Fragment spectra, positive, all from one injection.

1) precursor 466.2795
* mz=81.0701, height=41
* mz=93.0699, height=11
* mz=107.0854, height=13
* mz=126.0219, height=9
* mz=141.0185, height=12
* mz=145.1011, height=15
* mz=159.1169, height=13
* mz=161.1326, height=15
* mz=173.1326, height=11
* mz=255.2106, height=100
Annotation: Ion C25H40NO7+, likely [M+NH4]+ of C25H36O7; structure open. (p = 0.94). Retention time: 289 s.
Peaks: 255.2106: C19H27+; 173.1326: C13H17+; 161.1326: C12H17+; 159.1169: C12H15+; 145.1011: C11H13+; 141.0185: C6H5O4+; 107.0854: C8H11+; 93.0699: C7H9+; 81.0701: C6H9+

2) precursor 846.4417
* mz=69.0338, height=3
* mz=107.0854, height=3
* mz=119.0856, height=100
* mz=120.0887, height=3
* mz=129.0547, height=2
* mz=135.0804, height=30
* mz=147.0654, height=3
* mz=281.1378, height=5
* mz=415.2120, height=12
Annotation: Unknown. Retention time: 292 s.

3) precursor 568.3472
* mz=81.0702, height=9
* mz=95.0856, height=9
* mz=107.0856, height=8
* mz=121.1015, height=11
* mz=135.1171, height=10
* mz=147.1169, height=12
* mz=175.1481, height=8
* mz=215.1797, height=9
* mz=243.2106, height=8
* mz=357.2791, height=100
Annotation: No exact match. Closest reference: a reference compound, CC(CCC(=O)O)C1CCC2C3C(O)CC4CC(OC(=O)CCC(=O)O)CCC4(C)C3CCC12C ([M+NH4]+ 510.3425), shifted by +58.0055 (+C2H2O2). 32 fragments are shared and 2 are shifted. Formula C30H46O9, [M+NH4]+. Treat the relationship as a lead only. Retention time: 303 s.
Peaks: 357.2791: C24H37O2+; 243.2106: C18H27+; 215.1797: C16H23+; 175.1481: C13H19+; 147.1169: C11H15+; 135.1171: C10H15+; 121.1015: C9H13+; 107.0856: C8H11+; 95.0856: C7H11+; 81.0702: C6H9+

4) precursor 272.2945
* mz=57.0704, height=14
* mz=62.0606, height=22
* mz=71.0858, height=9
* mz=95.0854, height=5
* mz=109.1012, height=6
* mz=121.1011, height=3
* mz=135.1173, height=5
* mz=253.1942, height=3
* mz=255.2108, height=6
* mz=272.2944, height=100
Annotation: Ion C17H38NO+, likely [M+H]+ of C17H37NO; structure open. (p = 0.92). Retention time: 304 s.
Peaks: 272.2944: C17H38NO+ (precursor); 109.1012: C8H13+; 95.0854: C7H11+; 71.0858: C5H11+; 62.0606: C2H8NO+; 57.0704: C4H9+

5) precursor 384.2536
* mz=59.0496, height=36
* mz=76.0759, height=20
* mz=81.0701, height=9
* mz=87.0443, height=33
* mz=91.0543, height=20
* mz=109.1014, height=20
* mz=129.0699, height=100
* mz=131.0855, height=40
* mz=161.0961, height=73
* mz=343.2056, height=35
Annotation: The ion is C24H34NO3+. (p = 0.93). Retention time: 326 s.
Peaks: 161.0961: C11H13O+; 131.0855: C10H11+; 129.0699: C10H9+; 109.1014: C8H13+; 91.0543: C7H7+; 87.0443: C4H7O2+; 81.0701: C6H9+; 59.0496: C3H7O+

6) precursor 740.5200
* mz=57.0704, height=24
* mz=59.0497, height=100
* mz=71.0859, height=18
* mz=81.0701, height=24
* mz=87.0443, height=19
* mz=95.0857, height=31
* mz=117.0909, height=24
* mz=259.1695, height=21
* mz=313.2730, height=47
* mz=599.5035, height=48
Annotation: Lipid: PE 36:4 (C41H74NO8P, [M+H]+). Sum composition; the individual chains are not resolved. Retention time: 337 s.
Peaks: 599.5035: C39H67O4+; 313.2730: C19H37O3+; 259.1695: C17H23O2+; 117.0909: C6H13O2+; 95.0857: C7H11+; 87.0443: C4H7O2+; 81.0701: C6H9+; 71.0859: C5H11+; 59.0497: C3H7O+; 57.0704: C4H9+

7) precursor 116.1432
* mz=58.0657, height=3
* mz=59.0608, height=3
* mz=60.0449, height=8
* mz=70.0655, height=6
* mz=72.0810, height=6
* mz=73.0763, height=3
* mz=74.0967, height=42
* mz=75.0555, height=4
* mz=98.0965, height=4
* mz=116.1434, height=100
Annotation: Ion C7H18N+, likely [M+H]+ of C7H17N; structure open. Likely class: Organonitrogen compounds. (p = 0.94). Retention time: 395 s.
Peaks: 116.1434: C7H18N+ (precursor); 74.0967: C4H12N+ loss of C3H6; 72.0810: C4H10N+ loss of C3H8; 58.0657: C3H8N+ loss of C4H10
Possible structures for C7H17N [M+H]+ (probability): N,N-diethylpropan-2-amine, CCN(CC)C(C)C: 0.05; CCCN(CC)CC: 0.05; other: 0.90

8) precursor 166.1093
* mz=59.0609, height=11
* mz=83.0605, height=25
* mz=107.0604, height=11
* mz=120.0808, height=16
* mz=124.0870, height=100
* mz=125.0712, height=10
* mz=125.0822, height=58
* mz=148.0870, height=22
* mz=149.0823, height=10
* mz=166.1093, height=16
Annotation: The ion is C7H12N5+. (p = 0.90). Retention time: 461 s.
Peaks: 166.1093: C7H12N5+ (precursor); 149.0823: C7H9N4+ loss of NH3; 125.0822: C5H9N4+ loss of C2H3N; 124.0870: C6H10N3+ loss of CH2N2; 107.0604: C6H7N2+ loss of CH5N3; 83.0605: C4H7N2+ loss of C3H5N3; 59.0609: C2H7N2+

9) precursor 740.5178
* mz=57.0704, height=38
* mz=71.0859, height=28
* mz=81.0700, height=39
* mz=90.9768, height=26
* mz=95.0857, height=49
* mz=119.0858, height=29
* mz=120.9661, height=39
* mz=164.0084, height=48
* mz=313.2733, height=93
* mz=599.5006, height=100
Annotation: The ion is C41H75NO8P+. (p = 1.00). Retention time: 462 s.
Peaks: 599.5006: C39H67O4+; 313.2733: C19H37O3+; 119.0858: C9H11+; 95.0857: C7H11+; 81.0700: C6H9+; 71.0859: C5H11+; 57.0704: C4H9+

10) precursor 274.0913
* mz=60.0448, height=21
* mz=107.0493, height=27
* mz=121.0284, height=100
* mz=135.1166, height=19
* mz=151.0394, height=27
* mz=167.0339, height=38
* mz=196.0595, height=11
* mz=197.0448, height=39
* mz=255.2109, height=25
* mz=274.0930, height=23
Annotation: The ion is C11H16NO7+. (p = 0.92). Retention time: 515 s.
Peaks: 274.0930: C11H16NO7+ (precursor); 197.0448: C9H9O5+ loss of C2H7NO2; 196.0595: C9H10NO4+ loss of C2H6O3; 167.0339: C8H7O4+; 151.0394: C8H7O3+; 121.0284: C7H5O2+; 107.0493: C7H7O+; 60.0448: C2H6NO+

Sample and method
Source: Homo sapiens
Mass spectrometer: Q Exactive
Extract: methanol
Method: C18 positive ESI, Q Exactive
Material: urine
Clinical group: healthy
Title: Amerindians UrbanizationGradient
